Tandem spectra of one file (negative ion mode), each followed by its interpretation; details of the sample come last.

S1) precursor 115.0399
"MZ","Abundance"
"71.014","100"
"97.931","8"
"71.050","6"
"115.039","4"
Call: Ion C5H7O3-, likely [M-H]- of C5H8O3; structure open. RT = 609 s Collision energy 40.
Assigned peaks: m/z 115.039 C5H7O3- precursor; m/z 71.050 C4H7O- loss of CO2; m/z 71.014 C3H3O2- loss of C2H4O
Possible structures for C5H8O3 [M-H]- (probability): Hydroxyethyl acrylate, C=CC(=O)OCCO (0.27); 3-hydroxycyclobutane-1-carboxylic acid, O=C(O)C1CC(O)C1 (0.10); 3-ethenoxypropanoic acid, C=COCCC(=O)O (0.08); allyl lactate, C=COC(=O)C(C)O (0.06); 4-methyloxetane-2-carboxylic acid, CC1CC(C(=O)O)O1 (0.05); something else (0.44)

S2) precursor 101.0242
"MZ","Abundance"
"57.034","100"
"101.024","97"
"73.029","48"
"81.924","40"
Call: Composition C4H5O3-; not identified further. RT = 610 s Collision energy 40.
Assigned peaks: m/z 101.024 C4H5O3- precursor; m/z 73.029 C3H5O2- loss of CO; m/z 57.034 C3H5O- loss of CO2

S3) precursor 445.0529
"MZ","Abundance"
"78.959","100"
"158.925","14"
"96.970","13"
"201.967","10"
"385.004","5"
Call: Cdp-ethanolamine, C11H20N4O11P2, [M-H]-, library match (level 2). SMILES NCCOP(=O)(O)OP(=O)(O)OCC1OC(n2ccc(N)nc2=O)C(O)C1O. Belongs to Nucleosides, nucleotides, and analogues > Pyrimidine nucleotides. RT = 611 s Collision energy 40.
Assigned peaks: m/z 201.967 C2H6NO6P2-; m/z 96.970 H2O4P- dihydrogen phosphate; m/z 78.959 O3P- metaphosphate

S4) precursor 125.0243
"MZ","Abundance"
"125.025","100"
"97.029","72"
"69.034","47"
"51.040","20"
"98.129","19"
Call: Composition C6H5O3-; not identified further. RT = 611 s Collision energy 40.
Assigned peaks: m/z 125.025 C6H5O3- precursor; m/z 97.029 C5H5O2- loss of CO; m/z 69.034 C4H5O- loss of C2O2

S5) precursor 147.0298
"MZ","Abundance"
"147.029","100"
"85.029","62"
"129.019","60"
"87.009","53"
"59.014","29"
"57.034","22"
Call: Composition C5H7O5-; not identified further. RT = 613 s Collision energy 40.
Assigned peaks: m/z 147.029 C5H7O5- precursor; m/z 129.019 C5H5O4- loss of H2O; m/z 87.009 C3H3O3- loss of C2H4O2; m/z 85.029 C4H5O2- loss of CH2O3; m/z 59.014 C2H3O2- loss of C3H4O3; m/z 57.034 C3H5O- loss of C2H2O4

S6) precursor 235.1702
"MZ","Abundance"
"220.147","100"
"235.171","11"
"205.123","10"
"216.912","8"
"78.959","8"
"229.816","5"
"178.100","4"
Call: Ion C15H23O2-, likely [M-H]- of C15H24O2; structure open. RT = 616 s Collision energy 40.
Assigned peaks: m/z 235.171 C15H23O2- precursor; m/z 220.147 C14H20O2-•; m/z 205.123 C13H17O2- loss of C2H6
Possible structures for C15H24O2 [M-H]- (probability): 2,6-di-tert-butyl-4-methoxyphenol, COc1cc(C(C)(C)C)c(O)c(C(C)(C)C)c1 (0.30); 2,5-Di-tert-butyl-4-methoxyphenol, COc1cc(C(C)(C)C)c(O)cc1C(C)(C)C (0.16); something else (0.54)

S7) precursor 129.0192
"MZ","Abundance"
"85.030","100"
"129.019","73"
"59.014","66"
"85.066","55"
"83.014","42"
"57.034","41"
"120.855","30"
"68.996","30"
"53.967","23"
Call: Composition C5H5O4-; not identified further. RT = 616 s Collision energy 40.
Assigned peaks: m/z 129.019 C5H5O4- precursor; m/z 85.030 C4H5O2- loss of CO2; m/z 83.014 C4H3O2- loss of CH2O2; m/z 59.014 C2H3O2- loss of C3H2O2; m/z 57.034 C3H5O- loss of C2O3

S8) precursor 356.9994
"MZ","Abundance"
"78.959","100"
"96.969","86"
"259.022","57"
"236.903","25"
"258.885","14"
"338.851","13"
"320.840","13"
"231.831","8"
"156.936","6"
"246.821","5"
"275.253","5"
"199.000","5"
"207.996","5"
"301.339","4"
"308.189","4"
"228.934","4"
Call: Composition C6H15O13P2-; not identified further. RT = 617 s Collision energy 40.
Assigned peaks: m/z 259.022 C6H12O9P- loss of H3PO4; m/z 96.969 H2O4P-; m/z 78.959 O3P-

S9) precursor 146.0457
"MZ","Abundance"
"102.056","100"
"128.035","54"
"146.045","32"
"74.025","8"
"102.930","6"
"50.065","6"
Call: Composition C5H8NO4-; not identified further. RT = 617 s Collision energy 40.
Assigned peaks: m/z 146.045 C5H8NO4- precursor; m/z 128.035 C5H6NO3- loss of H2O; m/z 102.056 C4H8NO2- loss of CO2; m/z 74.025 C2H4NO2- loss of C3H4O2

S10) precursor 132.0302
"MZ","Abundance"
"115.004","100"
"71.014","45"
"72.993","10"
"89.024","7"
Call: Composition C4H6NO4-; not identified further. Class: Carboxylic acids and derivatives. RT = 618 s Collision energy 40.
Assigned peaks: m/z 115.004 C4H3O4- loss of NH3; m/z 89.024 C3H5O3- loss of HNCO; m/z 72.993 C2HO3- loss of C2H5NO; m/z 71.014 C3H3O2- loss of CH3NO2

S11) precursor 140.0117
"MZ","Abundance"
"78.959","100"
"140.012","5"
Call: Ethanolamine phosphate, NCCOP(=O)(O)O; C2H8NO4P, [M-H]-. No standard was run. RT = 619 s Collision energy 40.
Assigned peaks: m/z 140.012 C2H7NO4P- precursor; m/z 78.959 O3P- metaphosphate
Possible structures for C2H8NO4P [M-H]- (probability): Ethanolamine phosphate, NCCOP(=O)(O)O (0.90); something else (0.10)

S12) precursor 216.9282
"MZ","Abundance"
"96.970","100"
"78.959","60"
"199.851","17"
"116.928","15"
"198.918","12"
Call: Unassigned. RT = 619 s Collision energy 40.

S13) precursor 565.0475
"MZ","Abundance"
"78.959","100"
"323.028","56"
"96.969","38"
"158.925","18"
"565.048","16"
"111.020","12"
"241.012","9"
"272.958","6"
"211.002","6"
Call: Level 2: Uridine diphosphate glucose | C15H24N2O17P2 | [M-H]- | O=c1ccn(C2OC(COP(=O)(O)OP(=O)(O)OC3OC(CO)C(O)C(O)C3O)C(O)C2O)c(=O)[nH]1 Stereochemistry is not determined. RT = 619 s Collision energy 40.
Assigned peaks: m/z 565.048 C15H23N2O17P2- precursor; m/z 323.028 C9H12N2O9P-; m/z 241.012 C6H10O8P-; m/z 211.002 C5H8O7P-; m/z 111.020 C4H3N2O2-; m/z 96.969 H2O4P-; m/z 78.959 O3P-

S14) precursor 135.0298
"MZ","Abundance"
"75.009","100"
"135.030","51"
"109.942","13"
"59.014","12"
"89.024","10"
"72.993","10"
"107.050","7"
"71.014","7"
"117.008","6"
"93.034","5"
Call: Neutral formula C4H8O5 ([M-H]-); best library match Threonic acid, SMILES O=C(O)C(O)C(O)CO. A positional isomer or stereoisomer could give the same spectrum. (Organooxygen compounds). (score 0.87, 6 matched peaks). RT = 621 s Collision energy 40.
Assigned peaks: m/z 135.030 C4H7O5- precursor; m/z 89.024 C3H5O3- loss of CH2O2; m/z 75.009 C2H3O3- loss of C2H4O2; m/z 72.993 C2HO3- loss of C2H6O2; m/z 71.014 C3H3O2- loss of CH2O2 + H2O; m/z 59.014 C2H3O2- acetate or sugar cross-ring ion

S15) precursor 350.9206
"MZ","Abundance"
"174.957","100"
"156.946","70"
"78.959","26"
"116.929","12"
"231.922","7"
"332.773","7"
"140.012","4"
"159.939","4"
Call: No annotation. RT = 623 s Collision energy 40.

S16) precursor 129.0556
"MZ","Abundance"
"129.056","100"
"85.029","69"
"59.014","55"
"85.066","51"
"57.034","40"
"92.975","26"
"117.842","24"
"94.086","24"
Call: Composition C6H9O3-; not identified further. RT = 624 s Collision energy 40.
Assigned peaks: m/z 129.056 C6H9O3- precursor; m/z 85.066 C5H9O- loss of CO2; m/z 85.029 C4H5O2- loss of C2H4O; m/z 59.014 C2H3O2- loss of C4H6O; m/z 57.034 C3H5O- loss of C3H4O2

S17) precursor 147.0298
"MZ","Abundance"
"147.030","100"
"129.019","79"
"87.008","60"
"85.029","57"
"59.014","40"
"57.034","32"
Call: Composition C5H7O5-; not identified further. RT = 624 s Collision energy 40.
Assigned peaks: m/z 147.030 C5H7O5- precursor; m/z 129.019 C5H5O4- loss of H2O; m/z 87.008 C3H3O3- loss of C2H4O2; m/z 85.029 C4H5O2- loss of CH2O3; m/z 59.014 C2H3O2- loss of C3H4O3; m/z 57.034 C3H5O- loss of C2H2O4

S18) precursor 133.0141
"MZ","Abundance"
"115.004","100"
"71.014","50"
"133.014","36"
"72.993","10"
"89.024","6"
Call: Ion C4H5O5-, likely [M-H]- of C4H6O5; structure open. RT = 625 s Collision energy 40.
Assigned peaks: m/z 133.014 C4H5O5- precursor; m/z 115.004 C4H3O4- loss of H2O; m/z 89.024 C3H5O3- loss of CO2; m/z 72.993 C2HO3- loss of C2H4O2; m/z 71.014 C3H3O2- loss of CH2O3
Possible structures for C4H6O5 [M-H]- (probability): Malic acid, O=C(O)CC(O)C(=O)O (0.45); 2,3-dihydroxy-4-oxobutanoic acid, O=CC(O)C(O)C(=O)O (0.03); something else (0.52)

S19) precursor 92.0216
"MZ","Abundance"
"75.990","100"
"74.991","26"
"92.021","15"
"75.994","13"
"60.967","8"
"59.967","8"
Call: No confident match or formula. RT = 625 s Collision energy 40.

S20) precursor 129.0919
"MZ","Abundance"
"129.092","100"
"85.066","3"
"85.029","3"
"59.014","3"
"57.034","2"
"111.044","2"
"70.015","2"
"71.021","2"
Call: Ion C7H13O2-, likely [M-H]- of C7H14O2; structure open. RT = 626 s Collision energy 40.
Assigned peaks: m/z 129.092 C7H13O2- precursor; m/z 85.066 C5H9O- loss of C2H4O; m/z 85.029 C4H5O2- loss of C3H8; m/z 59.014 C2H3O2- loss of C5H10; m/z 57.034 C3H5O- loss of C4H8O

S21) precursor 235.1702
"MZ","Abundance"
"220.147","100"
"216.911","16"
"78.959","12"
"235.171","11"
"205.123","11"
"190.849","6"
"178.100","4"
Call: Ion C15H23O2-, likely [M-H]- of C15H24O2; structure open. Class: Phenols. RT = 627 s Collision energy 40.
Assigned peaks: m/z 235.171 C15H23O2- precursor; m/z 220.147 C14H20O2-•; m/z 205.123 C13H17O2- loss of C2H6
Possible structures for C15H24O2 [M-H]- (probability): 2,6-di-tert-butyl-4-methoxyphenol, COc1cc(C(C)(C)C)c(O)c(C(C)(C)C)c1 (0.30); 2,5-Di-tert-butyl-4-methoxyphenol, COc1cc(C(C)(C)C)c(O)cc1C(C)(C)C (0.16); something else (0.54)

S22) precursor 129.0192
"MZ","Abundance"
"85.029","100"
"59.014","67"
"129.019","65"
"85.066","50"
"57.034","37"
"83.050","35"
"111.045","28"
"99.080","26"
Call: Composition C5H5O4-; not identified further. RT = 627 s Collision energy 40.
Assigned peaks: m/z 129.019 C5H5O4- precursor; m/z 85.029 C4H5O2- loss of CO2; m/z 59.014 C2H3O2- loss of C3H2O2; m/z 57.034 C3H5O- loss of C2O3

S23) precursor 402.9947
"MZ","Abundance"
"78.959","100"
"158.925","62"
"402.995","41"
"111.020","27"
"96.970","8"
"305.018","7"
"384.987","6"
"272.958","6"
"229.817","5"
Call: Neutral formula C9H14N2O12P2 ([M-H]-); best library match Uridine 5'-diphosphate, SMILES O=c1ccn(C2OC(COP(=O)(O)OP(=O)(O)O)C(O)C2O)c(=O)[nH]1. Class: Pyrimidine nucleotides. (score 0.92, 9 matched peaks). RT = 627 s Collision energy 40.
Assigned peaks: m/z 402.995 C9H13N2O12P2- precursor; m/z 305.018 C9H10N2O8P- (piece *P(=O)(O)OCC1OC(n2ccc(=O)[nH]c2=O)C(O)C1O); m/z 111.020 C4H3N2O2- (piece *n1ccc(=O)[nH]c1=O); m/z 96.970 H2O4P- dihydrogen phosphate; m/z 78.959 O3P- metaphosphate

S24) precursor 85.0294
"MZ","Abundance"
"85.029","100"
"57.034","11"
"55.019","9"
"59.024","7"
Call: Ion C4H5O2-, likely [M-H]- of C4H6O2; structure open. RT = 629 s Collision energy 40.
Assigned peaks: m/z 85.029 C4H5O2- precursor; m/z 57.034 C3H5O- loss of CO; m/z 55.019 C3H3O- loss of CH2O
Possible structures for C4H6O2 [M-H]- (probability): Methacrylic acid, C=C(C)C(=O)O (0.24); cyclobut-2-ene-1,2-diol, OC1=CCC1O (0.10); Cyclopropane carboxylic acid, O=C(O)C1CC1 (0.08); something else (0.58)

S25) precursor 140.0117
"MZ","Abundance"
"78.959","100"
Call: Ethanolamine phosphate, NCCOP(=O)(O)O; C2H8NO4P, [M-H]-. No standard was run. RT = 629 s Collision energy 40.
Assigned peaks: m/z 78.959 O3P- metaphosphate
Possible structures for C2H8NO4P [M-H]- (probability): Ethanolamine phosphate, NCCOP(=O)(O)O (0.90); something else (0.10)

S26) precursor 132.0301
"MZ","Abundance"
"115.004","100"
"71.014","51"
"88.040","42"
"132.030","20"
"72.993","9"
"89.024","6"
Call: Composition C4H6NO4-; not identified further. Class: Carboxylic acids and derivatives. RT = 629 s Collision energy 40.
Assigned peaks: m/z 132.030 C4H6NO4- precursor; m/z 115.004 C4H3O4- loss of NH3; m/z 89.024 C3H5O3- loss of HNCO; m/z 88.040 C3H6NO2- loss of CO2; m/z 72.993 C2HO3- loss of C2H5NO; m/z 71.014 C3H3O2- loss of CH3NO2

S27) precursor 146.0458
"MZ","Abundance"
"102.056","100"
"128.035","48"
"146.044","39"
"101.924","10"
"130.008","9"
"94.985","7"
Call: Composition C5H8NO4-; not identified further. Class: Carboxylic acids and derivatives. RT = 629 s Collision energy 40.
Assigned peaks: m/z 146.044 C5H8NO4- precursor; m/z 128.035 C5H6NO3- loss of H2O; m/z 102.056 C4H8NO2- loss of CO2

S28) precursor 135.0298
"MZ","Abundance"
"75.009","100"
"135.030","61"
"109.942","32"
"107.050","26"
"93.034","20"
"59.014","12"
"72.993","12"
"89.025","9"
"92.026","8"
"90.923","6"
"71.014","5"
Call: Composition C4H7O5-; not identified further. RT = 632 s Collision energy 40.
Assigned peaks: m/z 135.030 C4H7O5- precursor; m/z 89.025 C3H5O3- loss of CH2O2; m/z 75.009 C2H3O3- loss of C2H4O2; m/z 72.993 C2HO3- loss of C2H6O2; m/z 71.014 C3H3O2- loss of CH2O2 + H2O; m/z 59.014 C2H3O2- loss of C2H4O3

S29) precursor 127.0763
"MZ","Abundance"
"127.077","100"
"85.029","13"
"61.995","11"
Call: Composition C7H11O2-; not identified further. Possibly formed in the source. RT = 632 s Collision energy 40.
Assigned peaks: m/z 127.077 C7H11O2- precursor; m/z 85.029 C4H5O2- loss of C3H6

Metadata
Instrument: Thermo Q Exactive HF-X Orbitrap
Sample: method: data-dependent MS/MS, negative mode; run type: pooled QC; material: Brain; chromatography: HILIC; SeQuant ZIC- pHILIC (150 x 2.1mm,5um)
Project: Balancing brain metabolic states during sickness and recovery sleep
